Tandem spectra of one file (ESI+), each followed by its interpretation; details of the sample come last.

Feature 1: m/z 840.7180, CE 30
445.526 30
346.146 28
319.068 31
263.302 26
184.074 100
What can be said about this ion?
No annotation. RT = 11.9 min

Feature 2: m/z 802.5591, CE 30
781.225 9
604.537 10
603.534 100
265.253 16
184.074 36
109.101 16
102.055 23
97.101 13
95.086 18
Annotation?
Likely formula C43H80NO10P ([M+H]+, ion C43H81NO10P+). Likely class: Glycerophospholipids. Confidence 0.97. RT = 11.3 min.
Possible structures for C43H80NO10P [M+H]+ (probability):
  CCCCCCCCC=CCCCCCCCC(=O)OCC(COP(=O)(O)OC(C)C(N)C(=O)O)OC(=O)CCCCCCCC=CCCCCCCCC: 10%
  CCCCCCCCC=CCCCCCCCC(=O)OCC(COP(=O)(O)OCC(N)C(=O)OC)OC(=O)CCCCCCCC=CCCCCCCCC: 9%
  CCCCCCCCC=CCCCCCCCC(=O)OCC(COP(=O)(O)OCCNCC(=O)O)OC(=O)CCCCCCCC=CCCCCCCCC (in silico): 8%
  CCCCCCCCC=CCCCCCCCC(=O)OCC(COP(=O)(O)OCC(NC)C(=O)O)OC(=O)CCCCCCCC=CCCCCCCCC: 5%
  not listed: 68%
Peak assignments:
  95.086: C7H11+
  97.101: C7H13+
  102.055: C4H8NO2+
  109.101: C8H13+
  184.074: C5H15NO4P+
  265.253: C18H33O+
  603.534: C39H71O4+

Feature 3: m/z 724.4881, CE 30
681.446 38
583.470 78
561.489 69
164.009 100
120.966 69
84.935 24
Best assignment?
Likely formula C38H72NO8P ([M+Na]+, ion C38H72NNaO8P+). Likely class: Glycerophospholipids. Confidence 0.96. RT = 10.8 min.
Peak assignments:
  164.009: C2H8NNaO4P+
  681.446: C36H67NaO8P+ (loss of C2H5N)

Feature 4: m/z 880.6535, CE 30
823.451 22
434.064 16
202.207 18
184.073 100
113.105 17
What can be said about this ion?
Not annotated. RT = 12.8 min

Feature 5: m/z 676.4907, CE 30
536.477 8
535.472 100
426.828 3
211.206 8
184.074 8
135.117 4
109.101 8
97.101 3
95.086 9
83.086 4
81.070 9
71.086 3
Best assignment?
Ion formula C36H71NO8P+; adduct and structure open. Likely class: Glycerophospholipids. Confidence 1.00. RT = 10.5 min.
Peak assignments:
  81.070: C6H9+
  83.086: C6H11+
  95.086: C7H11+
  109.101: C8H13+
  135.117: C10H15+
  184.074: C5H15NO4P+
  211.206: C14H27O+
  535.472: C34H63O4+

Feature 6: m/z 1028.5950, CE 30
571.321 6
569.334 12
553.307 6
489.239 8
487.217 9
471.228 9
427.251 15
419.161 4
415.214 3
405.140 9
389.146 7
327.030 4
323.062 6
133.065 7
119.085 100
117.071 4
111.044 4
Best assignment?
No annotation. RT = 12.6 min

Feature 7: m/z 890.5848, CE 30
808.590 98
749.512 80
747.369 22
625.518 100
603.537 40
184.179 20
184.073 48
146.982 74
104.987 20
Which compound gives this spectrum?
Unknown. RT = 13.2 min

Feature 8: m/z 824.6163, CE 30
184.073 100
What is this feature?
Ion formula C47H87NO8P+; adduct and structure open. Likely class: Glycerophospholipids. Confidence 1.00. RT = 13.1 min.
Peak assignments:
  184.073: C5H15NO4P+

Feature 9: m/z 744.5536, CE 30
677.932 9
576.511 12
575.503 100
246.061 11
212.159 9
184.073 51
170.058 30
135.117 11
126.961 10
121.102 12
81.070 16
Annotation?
Ion formula C41H79NO8P+; adduct and structure open. Confidence 0.99. RT = 11.2 min.
Peak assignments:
  81.070: C6H9+
  121.102: C9H13+
  135.117: C10H15+
  170.058: C4H13NO4P+
  184.073: C5H15NO4P+
  575.503: C37H67O4+

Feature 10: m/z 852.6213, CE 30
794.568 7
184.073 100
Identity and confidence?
Unknown. RT = 10.3 min

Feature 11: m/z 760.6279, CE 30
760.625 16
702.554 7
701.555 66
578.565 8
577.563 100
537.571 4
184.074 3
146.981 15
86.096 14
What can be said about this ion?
No annotation. RT = 10.6 min

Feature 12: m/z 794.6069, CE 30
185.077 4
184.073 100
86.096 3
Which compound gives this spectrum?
Likely formula C46H84NO7P ([M+H]+, ion C46H85NO7P+). Likely class: Glycerophospholipids. Confidence 0.96. RT = 13.4 min.
Peak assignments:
  184.073: C5H15NO4P+

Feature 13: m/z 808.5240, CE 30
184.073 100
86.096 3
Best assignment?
Ion formula C43H80KNO8P+; adduct and structure open. Likely class: Glycerophospholipids. Another ion of the same compound would help confirm this. Confidence 0.92. RT = 10.6 min

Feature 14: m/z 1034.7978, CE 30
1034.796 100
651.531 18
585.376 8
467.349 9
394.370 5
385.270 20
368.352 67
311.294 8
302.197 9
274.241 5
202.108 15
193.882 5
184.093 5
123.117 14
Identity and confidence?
Unassigned. RT = 12.9 min

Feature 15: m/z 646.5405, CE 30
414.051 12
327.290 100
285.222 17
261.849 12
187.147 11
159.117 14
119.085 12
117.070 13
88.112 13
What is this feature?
Likely formula C40H68O5 ([M+NH4]+, ion C40H72NO5+). Likely class: Glycerolipids. Confidence 0.95. RT = 15.1 min.
Peak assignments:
  117.070: C9H9+
  119.085: C9H11+
  159.117: C12H15+
  187.147: C14H19+
  285.222: C20H29O+
  327.290: C20H39O3+

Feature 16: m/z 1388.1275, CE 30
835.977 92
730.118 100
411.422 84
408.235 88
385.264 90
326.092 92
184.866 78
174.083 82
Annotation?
No confident match or formula. RT = 11.8 min

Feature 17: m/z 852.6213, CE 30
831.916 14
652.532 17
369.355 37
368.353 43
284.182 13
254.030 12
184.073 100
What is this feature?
Unknown. RT = 10.4 min

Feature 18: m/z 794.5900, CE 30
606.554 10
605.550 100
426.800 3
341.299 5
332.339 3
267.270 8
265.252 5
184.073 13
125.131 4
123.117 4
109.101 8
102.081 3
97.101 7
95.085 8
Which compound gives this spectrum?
Fragments are those of a phosphatidylglycerol (or its isomer BMP). Mass fits PG 36:1, C42H81O10P, as [M+NH4]+. RT = 13.2 min.
Peak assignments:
  95.085: C7H11+
  97.101: C7H13+
  109.101: C8H13+
  265.252: C18H33O+
  605.550: C39H73O4+

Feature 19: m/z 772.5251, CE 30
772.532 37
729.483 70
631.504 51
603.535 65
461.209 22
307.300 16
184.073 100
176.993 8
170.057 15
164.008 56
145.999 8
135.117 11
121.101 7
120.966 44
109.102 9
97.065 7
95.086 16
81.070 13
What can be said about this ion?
Ion formula C43H76NNaO7P+; adduct and structure open. Likely class: Glycerophospholipids. Another ion of the same compound would help confirm this. Confidence 0.91. RT = 13.7 min.
Peak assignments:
  81.070: C6H9+
  95.086: C7H11+
  97.065: C6H9O+
  109.102: C8H13+
  121.101: C9H13+
  135.117: C10H15+
  145.999: C4H5NO3P+
  164.008: C2H8NNaO4P+
  176.993: C3H7NaO5P+
  307.300: C21H39O+
  603.535: C39H71O4+
  631.504: C41H68NaO3+
  729.483: C41H71NaO7P+ (loss of C2H5N)
  772.532: precursor

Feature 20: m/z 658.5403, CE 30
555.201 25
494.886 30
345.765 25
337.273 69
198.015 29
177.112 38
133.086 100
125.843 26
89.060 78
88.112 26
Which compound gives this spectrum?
Ion formula C41H72NO5+; adduct and structure open. Likely class: Glycerolipids. Confidence 0.98. RT = 13.6 min.
Peak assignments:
  337.273: C21H37O3+

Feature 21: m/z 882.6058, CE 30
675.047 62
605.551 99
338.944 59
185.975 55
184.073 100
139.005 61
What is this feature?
phosphatidylinositol; PI 36:1; C45H85O13P; [M+NH4]+. RT = 12.6 min.
Peak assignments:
  605.551: C39H73O4+

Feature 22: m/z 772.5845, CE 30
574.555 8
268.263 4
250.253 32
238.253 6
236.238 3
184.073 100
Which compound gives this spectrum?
Likely formula C43H82NO8P ([M+H]+, ion C43H83NO8P+). Likely class: Glycerophospholipids. Confidence 1.00. RT = 15.3 min.
Peak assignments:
  184.073: C5H15NO4P+
  238.253: C16H32N+
  250.253: C17H32N+
  574.555: C38H72NO2+

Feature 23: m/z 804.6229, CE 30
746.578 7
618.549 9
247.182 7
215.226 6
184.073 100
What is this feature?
Unknown. RT = 12.3 min

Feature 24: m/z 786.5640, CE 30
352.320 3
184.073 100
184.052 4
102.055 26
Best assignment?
Best ion formula, uncertain: C43H81NO9P+. RT = 13.0 min.
Peak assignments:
  102.055: C4H8NO2+
  184.073: C5H15NO4P+

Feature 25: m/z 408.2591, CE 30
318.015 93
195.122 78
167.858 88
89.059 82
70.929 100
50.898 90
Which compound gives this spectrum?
No annotation. RT = 12.1 min

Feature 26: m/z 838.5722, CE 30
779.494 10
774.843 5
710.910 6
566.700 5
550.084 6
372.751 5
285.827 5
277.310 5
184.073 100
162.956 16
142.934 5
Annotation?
Best ion formula, uncertain: C45H86KNO8P+. RT = 14.8 min.
Peak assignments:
  162.956: C2H5KO4P+

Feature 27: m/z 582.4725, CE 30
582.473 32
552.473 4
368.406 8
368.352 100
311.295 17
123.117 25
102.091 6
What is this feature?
Ion formula C34H64NO6+; adduct and structure open. Confidence 0.93. RT = 11.9 min.
Peak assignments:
  102.091: C5H12NO+
  123.117: C9H15+
  311.295: C20H39O2+
  368.352: C23H46NO2+
  582.473: precursor

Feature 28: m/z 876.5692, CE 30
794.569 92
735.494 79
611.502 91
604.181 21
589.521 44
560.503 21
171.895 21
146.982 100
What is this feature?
No annotation. RT = 12.5 min

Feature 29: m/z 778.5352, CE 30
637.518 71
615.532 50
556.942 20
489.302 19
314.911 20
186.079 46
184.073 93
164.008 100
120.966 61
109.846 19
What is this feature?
Ion formula C42H78NNaO8P+; adduct and structure open. Likely class: Glycerophospholipids. Confidence 0.94. RT = 13.8 min.
Peak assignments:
  164.008: C2H8NNaO4P+

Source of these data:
Organism: Caenorhabditis elegans
Mass spectrometer: Thermo Orbitrap ID-X Tribrid
Study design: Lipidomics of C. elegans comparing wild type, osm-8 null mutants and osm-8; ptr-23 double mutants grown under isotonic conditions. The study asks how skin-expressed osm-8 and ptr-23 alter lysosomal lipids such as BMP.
Run details: material: whole worms (day 1 adults); medium: NGM plates with OP50, 51 mM NaCl; genotype: osm-8(dr170) mutant; method: positive mode lipidomics, C18; time: day 1 adult
Study: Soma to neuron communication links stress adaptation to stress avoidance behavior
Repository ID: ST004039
